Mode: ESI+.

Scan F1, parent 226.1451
- (71.0500,0.02) C4H7O+
- (96.0449,0.01) C5H6NO+
- (138.0914,0.09) C8H12NO+
- (154.0856,0.01)
- (156.1017,0.01) C8H14NO2+
- (166.0869,0.02) C9H12NO2+
- (180.1385,0.01)
- (190.1223,0.01) C12H16NO+
- (208.1332,0.16) C12H18NO2+
- (226.1437,1.00) C12H20NO3+ precursor
Interpretation: Composition C12H20NO3+; not identified further. Estimated probability 1.00. Retention time: 902 s.

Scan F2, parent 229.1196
- (69.0708,0.07) C5H9+
- (70.0297,0.03)
- (86.0972,0.60) C5H12N+
- (98.0243,0.23) C4H4NO2+
- (115.0506,0.16) C4H7N2O2+
- (127.0504,0.08) C5H7N2O2+
- (132.1023,0.03)
- (166.0863,0.07) C9H12NO2+
- (183.1129,1.00) C9H15N2O2+
Interpretation: C10H17N2O4+; most likely C10H16N2O4 as [M+H]+. No structure assigned. Likely class: Carboxylic acids and derivatives. Estimated probability 0.99. Retention time: 902 s.
Candidates for C10H16N2O4 [M+H]+, with the chance of each: CC(C)CC(NC(=O)C=CC(N)=O)C(=O)O (in silico): 0.16; CCC(C)C(NC(=O)C=CC(N)=O)C(=O)O (in silico): 0.05; something else: 0.79

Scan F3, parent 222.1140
- (135.0684,0.05)
- (136.0760,0.03)
- (160.0758,0.03)
- (162.0914,1.00) C10H12NO+
- (176.0342,0.07)
- (176.1070,0.04) C11H14NO+
- (204.1020,0.73) C12H14NO2+
- (222.1125,0.60) C12H16NO3+ precursor
Interpretation: C12H16NO3+; most likely C12H15NO3 as [M+H]+. No structure assigned. Estimated probability 0.96. Retention time: 903 s.

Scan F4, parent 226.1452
- (71.0500,0.01) C4H7O+
- (138.0914,0.06) C8H12NO+
- (156.1016,0.01) C8H14NO2+
- (164.1071,0.01)
- (166.0864,0.01) C9H12NO2+
- (190.1217,0.01)
- (208.0983,0.01)
- (208.1332,0.14) C12H18NO2+
- (226.1437,1.00) C12H20NO3+ precursor
Interpretation: Composition C12H20NO3+; not identified further. Estimated probability 1.00. Retention time: 903 s.

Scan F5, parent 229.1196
- (69.0708,0.07) C5H9+
- (70.0296,0.03)
- (86.0972,0.58) C5H12N+
- (98.0243,0.23) C4H4NO2+
- (115.0506,0.14) C4H7N2O2+
- (127.0505,0.07) C5H7N2O2+
- (132.1021,0.03)
- (166.0865,0.06) C9H12NO2+
- (183.1129,1.00) C9H15N2O2+
Interpretation: C10H17N2O4+; most likely C10H16N2O4 as [M+H]+. No structure assigned. Likely class: Carboxylic acids and derivatives. Estimated probability 0.99. Retention time: 904 s.
Candidates for C10H16N2O4 [M+H]+, with the chance of each: CC(C)CC(NC(=O)C=CC(N)=O)C(=O)O (in silico): 0.16; CCC(C)C(NC(=O)C=CC(N)=O)C(=O)O (in silico): 0.05; something else: 0.79

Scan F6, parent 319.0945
- (107.0496,1.00) C7H7O+
- (138.0187,0.19) C6H4NO3+
- (178.0135,0.19)
- (196.0242,0.91) C8H6NO5+
- (228.0661,0.11) C13H10NO3+
- (238.0501,0.24) C14H8NO3+
- (256.0603,0.49) C14H10NO4+
- (274.0709,1.00) C14H12NO5+
- (284.0551,0.30) C15H10NO5+
- (302.0658,0.43) C15H12NO6+
Interpretation: C15H15N2O6+; most likely C15H14N2O6 as [M+H]+. No structure assigned. Estimated probability 0.87. Retention time: 904 s.

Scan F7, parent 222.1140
- (132.0808,0.03)
- (135.0674,0.04)
- (136.0760,0.03)
- (160.0757,0.06) C10H10NO+
- (162.0914,1.00) C10H12NO+
- (176.0343,0.09)
- (176.1068,0.08) C11H14NO+
- (186.0924,0.02)
- (204.1020,0.99) C12H14NO2+
- (222.1125,0.53) C12H16NO3+ precursor
Interpretation: Composition C12H16NO3+; not identified further. Estimated probability 0.99. Retention time: 904 s.

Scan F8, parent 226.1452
- (71.0500,0.01) C4H7O+
- (138.0915,0.04) C8H12NO+
- (156.1019,0.01) C8H14NO2+
- (164.1073,0.01) C10H14NO+
- (166.0867,0.01)
- (190.1226,0.02) C12H16NO+
- (208.1332,0.13) C12H18NO2+
- (226.1437,1.00) C12H20NO3+ precursor
Interpretation: Composition C12H20NO3+; not identified further. Estimated probability 1.00. Retention time: 905 s.

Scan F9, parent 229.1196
- (69.0708,0.06) C5H9+
- (70.0297,0.03)
- (86.0972,0.61) C5H12N+
- (98.0243,0.23) C4H4NO2+
- (115.0506,0.16) C4H7N2O2+
- (127.0504,0.07) C5H7N2O2+
- (132.1021,0.03)
- (166.0865,0.06) C9H12NO2+
- (183.1129,1.00) C9H15N2O2+
Interpretation: C10H17N2O4+; most likely C10H16N2O4 as [M+H]+. No structure assigned. Likely class: Carboxylic acids and derivatives. Estimated probability 0.99. Retention time: 905 s.
Candidates for C10H16N2O4 [M+H]+, with the chance of each: CC(C)CC(NC(=O)C=CC(N)=O)C(=O)O (in silico): 0.16; CCC(C)C(NC(=O)C=CC(N)=O)C(=O)O (in silico): 0.05; something else: 0.79

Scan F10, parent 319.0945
- (107.0496,1.00) C7H7O+
- (138.0187,0.19) C6H4NO3+
- (178.0130,0.17)
- (196.0242,0.97) C8H6NO5+
- (238.0497,0.33) C14H8NO3+
- (256.0605,0.48) C14H10NO4+
- (273.0873,0.08) C14H13N2O4+
- (274.0710,1.00) C14H12NO5+
- (284.0547,0.24) C15H10NO5+
- (302.0657,0.50) C15H12NO6+
Interpretation: C15H15N2O6+; most likely C15H14N2O6 as [M+H]+. No structure assigned. Estimated probability 0.87. Retention time: 905 s.

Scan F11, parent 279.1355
- (82.0659,0.30) C5H8N+
- (122.0603,0.42) C7H8NO+
- (128.0709,0.21) C6H10NO2+
- (134.0969,0.25) C9H12N+
- (146.0964,0.24) C10H12N+
- (148.1122,0.70) C10H14N+
- (175.1230,1.00) C11H15N2+
- (191.1184,0.30) C11H15N2O+
- (192.1016,0.25) C11H14NO2+
- (237.1227,0.16) C12H17N2O3+
Interpretation: Tentative composition C14H19N2O4+. Estimated probability 0.52. Retention time: 906 s.

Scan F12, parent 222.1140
- (135.0679,0.04)
- (160.0758,0.06) C10H10NO+
- (162.0915,0.71) C10H12NO+
- (176.0346,0.08)
- (176.1073,0.06) C11H14NO+
- (186.0911,0.02)
- (204.1021,1.00) C12H14NO2+
- (222.1125,0.38) C12H16NO3+ precursor
Interpretation: Composition C12H16NO3+; not identified further. Estimated probability 0.99. Retention time: 906 s.

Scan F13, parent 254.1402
- (142.0864,0.05) C7H12NO2+
- (162.0908,0.02)
- (168.0477,0.02)
- (180.1016,0.12) C10H14NO2+
- (192.1019,0.11) C11H14NO2+
- (194.0810,0.03)
- (204.1013,0.03) C12H14NO2+
- (218.1176,0.09) C13H16NO2+
- (236.1282,0.70) C13H18NO3+
- (254.1387,1.00) C13H20NO4+ precursor
Interpretation: Tentative composition C13H20NO4+. Estimated probability 0.73. Retention time: 906 s.

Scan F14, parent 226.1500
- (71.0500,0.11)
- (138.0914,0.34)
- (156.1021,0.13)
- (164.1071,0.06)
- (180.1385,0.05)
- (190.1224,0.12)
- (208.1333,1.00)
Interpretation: No annotation. Retention time: 907 s.

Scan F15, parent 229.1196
- (69.0708,0.06) C5H9+
- (70.0297,0.03)
- (86.0972,0.56) C5H12N+
- (98.0243,0.23) C4H4NO2+
- (115.0506,0.16) C4H7N2O2+
- (127.0504,0.07) C5H7N2O2+
- (132.1022,0.03)
- (166.0864,0.06) C9H12NO2+
- (183.1129,1.00) C9H15N2O2+
Interpretation: C10H17N2O4+; most likely C10H16N2O4 as [M+H]+. No structure assigned. Likely class: Carboxylic acids and derivatives. Estimated probability 0.99. Retention time: 907 s.
Candidates for C10H16N2O4 [M+H]+, with the chance of each: CC(C)CC(NC(=O)C=CC(N)=O)C(=O)O (in silico): 0.16; CCC(C)C(NC(=O)C=CC(N)=O)C(=O)O (in silico): 0.05; something else: 0.79

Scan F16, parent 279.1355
- (82.0660,0.25) C5H8N+
- (122.0604,0.41) C7H8NO+
- (128.0710,0.19) C6H10NO2+
- (134.0968,0.20) C9H12N+
- (146.0968,0.22) C10H12N+
- (148.1122,0.71) C10H14N+
- (175.1231,1.00) C11H15N2+
- (191.1177,0.19) C11H15N2O+
- (192.1019,0.24) C11H14NO2+
- (237.1235,0.18) C12H17N2O3+
Interpretation: Tentative composition C14H19N2O4+. Estimated probability 0.52. Retention time: 907 s.

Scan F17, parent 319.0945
- (107.0497,1.00) C7H7O+
- (138.0189,0.20) C6H4NO3+
- (178.0144,0.18)
- (196.0240,0.89) C8H6NO5+
- (238.0499,0.29) C14H8NO3+
- (256.0603,0.42) C14H10NO4+
- (267.8847,0.14)
- (274.0708,0.93) C14H12NO5+
- (284.0567,0.24) C15H10NO5+
- (302.0663,0.47) C15H12NO6+
Interpretation: C15H15N2O6+; most likely C15H14N2O6 as [M+H]+. No structure assigned. Estimated probability 0.86. Retention time: 907 s.

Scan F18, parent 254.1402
- (142.0867,0.03) C7H12NO2+
- (166.0859,0.02)
- (168.0474,0.03)
- (180.1022,0.15) C10H14NO2+
- (192.1013,0.09) C11H14NO2+
- (204.1016,0.02)
- (212.0383,0.02)
- (218.1180,0.08) C13H16NO2+
- (236.1280,0.62) C13H18NO3+
- (254.1387,1.00) C13H20NO4+ precursor
Interpretation: Tentative composition C13H20NO4+. Estimated probability 0.73. Retention time: 907 s.

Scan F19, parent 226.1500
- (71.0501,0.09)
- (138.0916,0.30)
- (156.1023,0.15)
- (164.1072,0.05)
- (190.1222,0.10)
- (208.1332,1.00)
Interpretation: Unassigned. Retention time: 908 s.

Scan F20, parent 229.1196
- (69.0708,0.06) C5H9+
- (70.0296,0.03)
- (86.0972,0.61) C5H12N+
- (98.0243,0.24) C4H4NO2+
- (115.0506,0.15) C4H7N2O2+
- (127.0504,0.07) C5H7N2O2+
- (132.1019,0.03)
- (166.0863,0.07) C9H12NO2+
- (183.1129,1.00) C9H15N2O2+
Interpretation: C10H17N2O4+; most likely C10H16N2O4 as [M+H]+. No structure assigned. Likely class: Carboxylic acids and derivatives. Estimated probability 0.99. Retention time: 908 s.
Candidates for C10H16N2O4 [M+H]+, with the chance of each: CC(C)CC(NC(=O)C=CC(N)=O)C(=O)O (in silico): 0.16; CCC(C)C(NC(=O)C=CC(N)=O)C(=O)O (in silico): 0.05; something else: 0.79

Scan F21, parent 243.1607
- (67.0552,0.10) C5H7+
- (69.0708,0.10) C5H9+
- (81.0708,0.06) C6H9+
- (107.0860,0.08) C8H11+
- (109.1017,1.00) C8H13+
- (127.0393,0.14) C6H7O3+
- (157.0859,0.09) C8H13O3+
- (207.1381,0.30) C13H19O2+
- (225.1479,0.19) C13H21O3+
- (243.1585,0.11) C13H23O4+ precursor
Interpretation: C13H23O4+; most likely C13H22O4 as [M+H]+. No structure assigned. Estimated probability 0.92. Retention time: 909 s.

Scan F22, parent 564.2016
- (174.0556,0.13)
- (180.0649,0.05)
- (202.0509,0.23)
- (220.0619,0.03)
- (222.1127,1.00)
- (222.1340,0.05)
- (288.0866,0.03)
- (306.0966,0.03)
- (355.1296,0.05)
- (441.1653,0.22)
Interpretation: Unknown. Retention time: 909 s.

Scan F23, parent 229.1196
- (69.0708,0.06) C5H9+
- (70.0298,0.03)
- (86.0972,0.60) C5H12N+
- (98.0243,0.24) C4H4NO2+
- (115.0506,0.15) C4H7N2O2+
- (127.0505,0.07) C5H7N2O2+
- (132.1022,0.03)
- (166.0863,0.06) C9H12NO2+
- (183.1129,1.00) C9H15N2O2+
Interpretation: C10H17N2O4+; most likely C10H16N2O4 as [M+H]+. No structure assigned. Likely class: Carboxylic acids and derivatives. Estimated probability 0.99. Retention time: 910 s.
Candidates for C10H16N2O4 [M+H]+, with the chance of each: CC(C)CC(NC(=O)C=CC(N)=O)C(=O)O (in silico): 0.16; CCC(C)C(NC(=O)C=CC(N)=O)C(=O)O (in silico): 0.05; something else: 0.79

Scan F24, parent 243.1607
- (67.0552,0.10) C5H7+
- (69.0708,0.10) C5H9+
- (107.0859,0.06) C8H11+
- (109.1017,1.00) C8H13+
- (127.0393,0.12) C6H7O3+
- (157.0862,0.10) C8H13O3+
- (169.0861,0.06) C9H13O3+
- (207.1381,0.28) C13H19O2+
- (225.1477,0.17)
- (243.1586,0.11) C13H23O4+ precursor
Interpretation: C13H23O4+; most likely C13H22O4 as [M+H]+. No structure assigned. Estimated probability 0.92. Retention time: 910 s.

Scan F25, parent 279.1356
- (82.0659,0.35) C5H8N+
- (122.0604,0.47) C7H8NO+
- (128.0709,0.26) C6H10NO2+
- (134.0967,0.30) C9H12N+
- (146.0967,0.29) C10H12N+
- (148.1122,0.77) C10H14N+
- (175.1231,1.00) C11H15N2+
- (191.1177,0.25) C11H15N2O+
- (192.1021,0.24) C11H14NO2+
- (237.1230,0.16) C12H17N2O3+
Interpretation: Tentative composition C14H19N2O4+. Estimated probability 0.52. Retention time: 910 s.

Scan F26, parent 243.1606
- (67.0552,0.11) C5H7+
- (69.0708,0.09) C5H9+
- (83.0500,0.06) C5H7O+
- (107.0860,0.07) C8H11+
- (109.1017,1.00) C8H13+
- (127.0393,0.11) C6H7O3+
- (157.0860,0.10) C8H13O3+
- (207.1381,0.28) C13H19O2+
- (225.1482,0.16) C13H21O3+
- (243.1587,0.10) C13H23O4+ precursor
Interpretation: C13H23O4+; most likely C13H22O4 as [M+H]+. No structure assigned. Estimated probability 0.92. Retention time: 911 s.

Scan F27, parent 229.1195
- (69.0708,0.07) C5H9+
- (70.0297,0.02)
- (86.0972,0.60) C5H12N+
- (98.0243,0.23) C4H4NO2+
- (115.0506,0.16) C4H7N2O2+
- (127.0504,0.07) C5H7N2O2+
- (132.1020,0.03)
- (166.0864,0.07) C9H12NO2+
- (183.1129,1.00) C9H15N2O2+
Interpretation: C10H17N2O4+; most likely C10H16N2O4 as [M+H]+. No structure assigned. Likely class: Carboxylic acids and derivatives. Estimated probability 0.99. Retention time: 912 s.
Candidates for C10H16N2O4 [M+H]+, with the chance of each: CC(C)CC(NC(=O)C=CC(N)=O)C(=O)O (in silico): 0.16; CCC(C)C(NC(=O)C=CC(N)=O)C(=O)O (in silico): 0.05; something else: 0.79

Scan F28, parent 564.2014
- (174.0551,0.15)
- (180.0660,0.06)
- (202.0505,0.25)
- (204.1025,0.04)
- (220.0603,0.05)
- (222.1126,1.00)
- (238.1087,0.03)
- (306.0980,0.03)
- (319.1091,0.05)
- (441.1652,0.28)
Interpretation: Not annotated. Retention time: 912 s.

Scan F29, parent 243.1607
- (67.0552,0.10) C5H7+
- (69.0708,0.09) C5H9+
- (107.0860,0.07) C8H11+
- (109.1017,1.00) C8H13+
- (127.0392,0.11) C6H7O3+
- (157.0861,0.10) C8H13O3+
- (169.0859,0.07) C9H13O3+
- (207.1381,0.28) C13H19O2+
- (225.1478,0.17)
- (243.1590,0.11) C13H23O4+ precursor
Interpretation: C13H23O4+; most likely C13H22O4 as [M+H]+. No structure assigned. Estimated probability 0.92. Retention time: 913 s.

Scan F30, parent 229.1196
- (69.0708,0.07) C5H9+
- (70.0297,0.03)
- (86.0972,0.60) C5H12N+
- (98.0243,0.24) C4H4NO2+
- (115.0507,0.17) C4H7N2O2+
- (127.0505,0.07) C5H7N2O2+
- (132.1022,0.03)
- (166.0865,0.06) C9H12NO2+
- (183.1129,1.00) C9H15N2O2+
Interpretation: C10H17N2O4+; most likely C10H16N2O4 as [M+H]+. No structure assigned. Likely class: Carboxylic acids and derivatives. Estimated probability 0.99. Retention time: 913 s.
Candidates for C10H16N2O4 [M+H]+, with the chance of each: CC(C)CC(NC(=O)C=CC(N)=O)C(=O)O (in silico): 0.16; CCC(C)C(NC(=O)C=CC(N)=O)C(=O)O (in silico): 0.05; something else: 0.79

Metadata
Species: Streptomyces coelicolor
Instrument: Diones UltiMate 3000
Preparation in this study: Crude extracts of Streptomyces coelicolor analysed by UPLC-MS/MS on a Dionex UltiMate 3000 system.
Project: Streptomyces data August 2019
